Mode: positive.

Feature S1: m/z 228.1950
55.055 233 C4H7+
67.054 322 C5H7+
69.070 176 C5H9+
81.070 429 C6H9+
83.086 405 C6H11+
93.070 164 C7H9+
95.085 999 C7H11+
97.101 324 C7H13+
109.101 624 C8H13+
119.085 228 C9H11+
133.101 307 C10H13+
171.117 165
175.148 637 C13H19+
193.159 209 C13H21O+
Call: Composition C13H26NO2+; not identified further. Likely class: Fatty Acyls. It comes off at 4.7 min.

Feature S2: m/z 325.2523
64.910 58
95.085 99 C7H11+
105.070 68 C8H9+
107.086 135 C8H11+
109.101 261 C8H13+
121.101 68 C9H13+
147.117 93 C11H15+
213.164 69 C16H21+
307.241 376 C23H31+
325.252 999 precursor
Call: Composition C23H33O+; not identified further. It comes off at 4.9 min.

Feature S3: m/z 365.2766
126.052 639 C4H9NNaO2+
240.232 364 C15H30NO+
262.186 26
262.214 537 C15H29NNaO+
263.217 29
307.271 606 C17H36N2NaO+
308.275 52
365.278 999 precursor
Call: Lauramidopropyl betaine, CCCCCCCCCCCC(=O)NCCC[N+](C)(C)CC(=O)[O-] or a close isomer (C19H38N2O3, [M+Na]+). Likely class: Carboxylic acids and derivatives. It comes off at 4.9 min.
Possible structures for C19H38N2O3 [M+Na]+ (probability): Lauramidopropyl betaine, CCCCCCCCCCCC(=O)NCCC[N+](C)(C)CC(=O)[O-] (0.94); none of these (0.06)

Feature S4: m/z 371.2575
145.101 133 C11H13+
147.117 121 C11H15+
159.117 119 C12H15+
197.132 171 C15H17+
211.148 111 C16H19+
227.143 109 C16H19O+
243.138 292 C16H19O2+
307.242 220 C23H31+
317.226 108 C24H29+
325.251 105 C23H33O+
335.236 438 C24H31O+
353.247 999 C24H33O2+
354.250 106
371.258 812 precursor
Call: Composition C24H35O3+; not identified further. Likely class: Steroids and steroid derivatives. It comes off at 4.6 min.

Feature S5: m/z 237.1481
93.070 37 C7H9+
95.085 41 C7H11+
107.085 41 C8H11+
123.080 35 C8H11O+
135.080 195 C9H11O+
177.127 35 C12H17O+
181.086 227 C10H13O3+
191.143 56 C13H19O+
193.159 72 C13H21O+
195.138 482 C12H19O2+
209.153 80 C13H21O2+
218.162 37
219.138 41 C14H19O2+
237.148 999 precursor
Call: Composition C14H21O3+; not identified further. It comes off at 4.7 min.

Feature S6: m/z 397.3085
81.070 396 C6H9+
95.086 325 C7H11+
109.101 559 C8H13+
119.086 262 C9H11+
121.101 256 C9H13+
145.102 388 C11H13+
147.117 283 C11H15+
157.102 239 C12H13+
159.117 260 C12H15+
171.117 260 C13H15+
197.133 246 C15H17+
251.180 327 C19H23+
379.302 375
397.312 999 precursor
Call: Composition C27H41O2+; not identified further. Likely class: Steroids and steroid derivatives. It comes off at 4.7 min.

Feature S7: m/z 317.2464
81.070 111 C6H9+
93.070 171 C7H9+
95.085 111 C7H11+
107.085 175 C8H11+
109.101 140 C8H13+
121.101 109 C9H13+
135.117 243 C10H15+
147.117 99 C11H15+
149.132 430 C11H17+
161.132 106 C12H17+
257.226 127 C19H29+
281.226 122 C21H29+
299.236 219 C21H31O+
317.247 999 precursor
Call: Composition C21H33O2+; not identified further. It comes off at 4.9 min.

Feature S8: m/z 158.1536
57.070 102 C4H9+
102.091 430 C5H12NO+
158.154 999 precursor
Call: C9H20NO+; most likely C9H19NO as [M+H]+. No structure assigned. It comes off at 4.6 min.

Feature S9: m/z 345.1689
81.070 341 C6H9+
95.085 354 C7H11+
105.070 541 C8H9+
121.101 453 C9H13+
133.101 413 C10H13+
135.117 336 C10H15+
147.117 446 C11H15+
159.117 902 C12H15+
161.132 394 C12H17+
217.086 999 C13H13O3+
253.195 719
271.205 419
327.230 957
345.173 468 precursor
Call: C20H25O5+; most likely C20H24O5 as [M+H]+. No structure assigned. It comes off at 4.6 min.

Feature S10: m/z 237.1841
81.070 283 C6H9+
83.085 92 C6H11+
95.086 999 C7H11+
107.085 99 C8H11+
109.101 479 C8H13+
121.101 367 C9H13+
123.117 209 C9H15+
135.080 81 C9H11O+
137.133 78 C10H17+
159.116 72 C12H15+
177.128 79
181.086 276
191.143 90 C13H19O+
237.185 245 precursor
Call: Composition C15H25O2+; not identified further. It comes off at 4.7 min.

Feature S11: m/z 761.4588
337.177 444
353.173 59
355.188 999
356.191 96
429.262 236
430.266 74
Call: Unassigned. It comes off at 4.6 min.

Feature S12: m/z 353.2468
95.085 135 C7H11+
143.085 282 C11H11+
157.101 149 C12H13+
209.132 128 C16H17+
225.164 196 C17H21+
235.148 570 C18H19+
245.153 190 C16H21O2+
253.158 480 C18H21O+
271.169 639 C18H23O2+
285.184 159 C19H25O2+
297.184 273 C20H25O2+
317.226 312 C24H29+
335.236 482 C24H31O+
353.247 999 precursor
Call: Composition C24H33O2+; not identified further. Likely class: Steroids and steroid derivatives. It comes off at 4.6 min.

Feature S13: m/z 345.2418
81.070 486 C6H9+
95.085 483 C7H11+
105.070 595 C8H9+
107.085 487 C8H11+
121.101 586 C9H13+
133.101 495 C10H13+
135.117 506 C10H15+
147.117 442 C11H15+
159.117 999 C12H15+
161.132 410 C12H17+
253.195 874
271.205 542
327.231 965 C22H31O2+
345.242 731 precursor
Call: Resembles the [M+H-H2O]+ spectrum of Deoxycholic acid (CC(CCC(=O)O)C1CCC2C3CCC4CC(O)CCC4(C)C3CC(O)C12C, m/z 375.2894); the precursor differs by -C2H6. 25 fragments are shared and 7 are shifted. Ion formula C22H33O3+. The link is tentative. It comes off at 4.7 min.

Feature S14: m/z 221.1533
81.070 199 C6H9+
93.070 181 C7H9+
95.086 118 C7H11+
105.070 207 C8H9+
107.085 479 C8H11+
119.085 225 C9H11+
121.101 87 C9H13+
133.101 145 C10H13+
159.117 161 C12H15+
161.132 999 C12H17+
175.148 224 C13H19+
185.132 207 C14H17+
203.143 350 C14H19O+
221.153 593 precursor
Call: C14H21O2+; most likely C14H20O2 as [M+H]+. No structure assigned. It comes off at 5.0 min.

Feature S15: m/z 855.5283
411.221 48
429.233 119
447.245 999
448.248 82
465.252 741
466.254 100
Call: Unassigned. It comes off at 4.9 min.

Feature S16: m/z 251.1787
181.101 62 C14H13+
195.117 900 C15H15+
196.120 47
209.133 104 C16H17+
221.132 40 C17H17+
223.149 91 C17H19+
236.155 115 C18H20+•
251.179 999 precursor
Call: Composition C19H23+; not identified further. It comes off at 4.6 min.

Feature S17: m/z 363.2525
105.070 212 C8H9+
121.101 135 C9H13+
133.101 205 C10H13+
145.101 135 C11H13+
147.117 157 C11H15+
159.117 504 C12H15+
161.133 167 C12H17+
253.195 546
271.205 335
299.236 177 C21H31O+
309.220 209 C22H29O+
327.231 999 C22H31O2+
345.242 696 C22H33O3+
363.252 153 precursor
Call: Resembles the [M+H-H2O]+ spectrum of aphidicolin (CC1(CO)C(O)CCC2(C)C1CCC1CC3CC12CCC3(O)CO, m/z 321.2424); the precursor differs by +C2H2O. (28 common, 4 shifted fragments) Ion formula C22H35O4+. The scaffold is a hypothesis. It comes off at 4.7 min.

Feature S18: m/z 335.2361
85.065 65 C5H9O+
95.085 95 C7H11+
119.085 66 C9H11+
183.117 88 C14H15+
209.132 808 C16H17+
211.148 64 C16H19+
223.148 68 C17H19+
227.143 497 C16H19O+
235.148 165 C18H19+
253.159 199 C18H21O+
261.163 76 C20H21+
291.210 80 C22H27+
317.226 564 C24H29+
335.237 999 precursor
Call: Tentative composition C24H31O+. Possibly formed in the source. It comes off at 4.6 min.

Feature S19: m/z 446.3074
75.026 999 C3H7S+
92.053 244 C3H10NS+
95.085 64 C7H11+
145.101 62 C11H13+
147.116 81 C11H15+
159.117 99 C12H15+
161.132 150 C12H17+
173.132 58 C13H17+
174.095 62 C8H16NOS+
199.148 64 C15H19+
319.241 81 C24H31+
337.252 135 C24H33O+
428.297 130 C27H42NOS+
446.309 193 precursor
Call: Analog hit: Met-bMCA | CSCCC(NC(=O)CCC(C)C1CCC2C3C(O)C(O)C4CC(O)CCC4(C)C3CCC12C)C(=O)O | [M+H-2H2O]+ | delta -58.0055 | -C2H2O2. (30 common, 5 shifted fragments) Ion formula C27H44NO2S+. Treat the relationship as a lead only. It comes off at 4.7 min.

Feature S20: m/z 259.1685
55.055 200 C4H7+
101.060 268 C5H9O2+
131.086 177 C10H11+
145.101 228 C11H13+
158.109 166 C12H14+•
159.117 999 C12H15+
171.117 180 C13H15+
199.148 316 C15H19+
213.163 236 C16H21+
215.119 186
223.148 117 C17H19+
224.125 569
241.159 150 C17H21O+
259.169 501 precursor
Call: Composition C17H23O2+; not identified further. It comes off at 5.0 min.

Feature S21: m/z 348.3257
58.066 149 C3H8N+
91.054 458 C7H7+
256.263 239 C16H34NO+
348.326 999 precursor
Call: Composition C23H42NO+; not identified further. Likely class: Benzene and substituted derivatives. It comes off at 5.0 min.

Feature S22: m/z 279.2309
67.055 639 C5H7+
69.070 96 C5H9+
81.070 999 C6H9+
83.086 70 C6H11+
93.070 75 C7H9+
95.085 889 C7H11+
107.086 84 C8H11+
109.101 369 C8H13+
121.102 96 C9H13+
123.117 217 C9H15+
135.117 98 C10H15+
137.132 137 C10H17+
173.133 100
279.232 281 precursor
Call: Composition C18H31O2+; not identified further. Likely class: Fatty Acyls. It comes off at 4.8 min.

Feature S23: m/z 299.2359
81.070 131 C6H9+
95.086 113 C7H11+
107.085 154 C8H11+
109.101 158 C8H13+
121.101 131 C9H13+
131.085 111 C10H11+
135.117 139 C10H15+
145.101 124 C11H13+
157.101 124 C12H13+
159.117 131 C12H15+
161.132 133 C12H17+
171.117 115 C13H15+
281.226 328 C21H29+
299.236 999 precursor
Call: Composition C21H31O+; not identified further. Likely class: Steroids and steroid derivatives. It comes off at 4.9 min.

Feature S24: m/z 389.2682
81.070 226 C6H9+
95.086 264 C7H11+
107.086 220 C8H11+
121.101 217 C9H13+
133.101 228 C10H13+
135.117 241 C10H15+
147.117 313 C11H15+
159.117 281 C12H15+
175.112 346 C12H15O+
193.122 320 C12H17O2+
335.236 588 C24H31O+
353.248 893 C24H33O2+
371.258 481 C24H35O3+
389.269 999 precursor
Call: Composition C24H37O4+; not identified further. Likely class: Steroids and steroid derivatives. It comes off at 5.0 min.
Possible structures (probability): CC(CCC(=O)O)C1CCC2C3C(=O)C(O)C4CC(O)CCC4(C)C3CCC12C as [M+H-H2O]+ (0.30); 9(11),(5beta)-Cholenic acid-3alpha-ol-12-one, CC(CCC(=O)O)C1CCC2C3CCC4CC(O)CCC4(C)C3=CC(=O)C12C as [M+H]+ (0.07); 3beta-Hydroxy-11-oxo-5beta-chol-8-en-24-oic Acid, CC(CCC(=O)O)C1CCC2C3=C(C(=O)CC21C)C1(C)CCC(O)CC1CC3 as [M+H]+ (0.05); 3,6-Diketocholanic acid, CC(CCC(=O)O)C1CCC2C3CC(=O)C4CC(=O)CCC4(C)C3CCC12C as [M+H]+ (0.04); none of these (0.54)

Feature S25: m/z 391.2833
81.070 158 C6H9+
95.086 115 C7H11+
105.070 170 C8H9+
133.101 194 C10H13+
145.101 149 C11H13+
147.117 163 C11H15+
159.117 524 C12H15+
161.132 138 C12H17+
173.132 148 C13H17+
199.148 133 C15H19+
337.252 244 C24H33O+
355.263 999 C24H35O2+
356.266 149
373.274 363 C24H37O3+
Call: C24H39O4+; most likely C24H38O4 as [M+H]+. No structure assigned. It comes off at 4.7 min.
Possible structures for C24H38O4 [M+H]+ (probability): CC(CCC(=O)O)C1CCC2C3CC(=O)C4CC(O)CCC4(C)C3CCC12C (0.09); 3beta,7beta-Dihydroxychol-5-en-24-oic Acid, CC(CCC(=O)O)C1CCC2C3C(O)C=C4CC(O)CCC4(C)C3CCC12C (0.05); none of these (0.86)

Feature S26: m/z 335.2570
81.070 390
95.085 330 C7H11+
107.085 442 C8H11+
109.101 450 C8H13+
121.101 346 C9H13+
135.117 460 C10H15+
147.117 535 C11H15+
149.132 405 C11H17+
159.117 322 C12H15+
161.132 335 C12H17+
281.226 576 C21H29+
299.236 999 C21H31O+
317.247 468 C21H33O2+
335.259 829 precursor
Call: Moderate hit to 11-Keto-pregnanediol, CC(O)C1CCC2C3CCC4CC(O)CCC4(C)C3C(=O)CC12C; C21H34O3 as [M+H]+. The formula is firmer than the structure. Belongs to Steroids and steroid derivatives. It comes off at 4.9 min.

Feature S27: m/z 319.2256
107.086 393 C8H11+
109.101 415 C8H13+
123.117 313 C9H15+
147.117 315 C11H15+
159.117 536 C12H15+
173.132 347 C13H17+
209.132 379
217.159 417 C15H21O+
223.148 363 C17H19+
255.210 632 C19H27+
263.161 451
273.221 999 C19H29O+
277.139 439
301.217 568 C20H29O2+
Call: Composition C20H31O3+; not identified further. Likely class: Prenol lipids. It comes off at 4.8 min.

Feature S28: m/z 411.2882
81.070 113 C6H9+
95.085 134 C7H11+
107.086 100 C8H11+
109.101 117 C8H13+
113.096 266 C7H13O+
145.102 119 C11H13+
157.101 128 C12H13+
159.117 260 C12H15+
197.132 118 C15H17+
211.094 116
211.148 132 C16H19+
253.194 107 C19H25+
365.284 132 C26H37O+
411.287 999 precursor
Call: Composition C27H39O3+; not identified further. Likely class: Steroids and steroid derivatives. It comes off at 4.6 min.

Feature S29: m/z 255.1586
57.070 97 C4H9+
95.085 55 C7H11+
109.101 192 C8H13+
125.096 50 C8H13O+
137.096 72 C9H13O+
139.075 132 C8H11O2+
149.132 115 C11H17+
151.148 109 C11H19+
167.143 83 C11H19O+
191.142 50 C13H19O+
193.158 45 C13H21O+
195.138 999 C12H19O2+
196.141 69
255.157 67 precursor
Call: Composition C14H23O4+; not identified further. It comes off at 4.8 min.

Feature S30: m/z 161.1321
69.070 34 C5H9+
79.054 47 C6H7+
81.070 135 C6H9+
84.960 46
91.054 157 C7H7+
93.070 109 C7H9+
95.085 48 C7H11+
105.070 526 C8H9+
107.085 48 C8H11+
119.086 387 C9H11+
119.957 51
133.065 41
133.101 304 C10H13+
161.133 999 precursor
Call: Composition C12H17+; not identified further. It comes off at 5.0 min.

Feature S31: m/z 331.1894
107.085 63 C8H11+
133.065 137 C9H9O+
145.065 180 C10H9O+
159.080 678 C11H11O+
163.075 70 C10H11O2+
185.096 119 C13H13O+
203.106 624 C13H15O2+
239.143 145 C17H19O+
267.174 249 C19H23O+
285.148 290 C18H21O3+
285.184 69 C19H25O2+
313.179 999 C20H25O3+
314.182 112
331.190 681 precursor
Call: Composition C20H27O4+; not identified further. Likely class: Prenol lipids. It comes off at 4.6 min.

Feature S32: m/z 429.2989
81.070 147 C6H9+
93.070 147 C7H9+
107.085 174 C8H11+
109.101 152 C8H13+
113.096 189
121.101 159 C9H13+
133.101 137 C10H13+
147.117 142 C11H15+
159.117 217 C12H15+
187.148 245 C14H19+
365.285 150
383.295 336
411.289 565 C27H39O3+
429.303 999 precursor
Call: Level 3: related to the [M+H]+ ion of 9-acetyl-17-hydroxy-10,14-dimethyl-20-oxahexacyclo[11.9.0.0<2,10>.0<4,9>.0<14, 19>.0<19,21>]docosane, CC(=O)C12CCCCC1CC1C3CC4OC45CC(O)CCC5(C)C3CCC12C, with +C2H2O (+42.0106 Da). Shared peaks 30, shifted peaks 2. So [M+H]+ of C27H40O4. The scaffold is a hypothesis. It comes off at 5.0 min.

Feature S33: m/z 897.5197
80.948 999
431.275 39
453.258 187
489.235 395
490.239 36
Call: No annotation. It comes off at 4.9 min.

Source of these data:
Sample origin: Rattus norvegicus
Mass spectrometer: Q Exactive
Study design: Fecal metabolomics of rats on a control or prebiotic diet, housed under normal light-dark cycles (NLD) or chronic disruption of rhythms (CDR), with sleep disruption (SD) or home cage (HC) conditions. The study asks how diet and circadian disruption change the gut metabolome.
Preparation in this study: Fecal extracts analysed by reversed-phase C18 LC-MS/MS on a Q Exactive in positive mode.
Setting: chronic disruption of rhythms
Treatment: control diet
Material: feces
Title: ONR Primary - Rat - fecal
Accession: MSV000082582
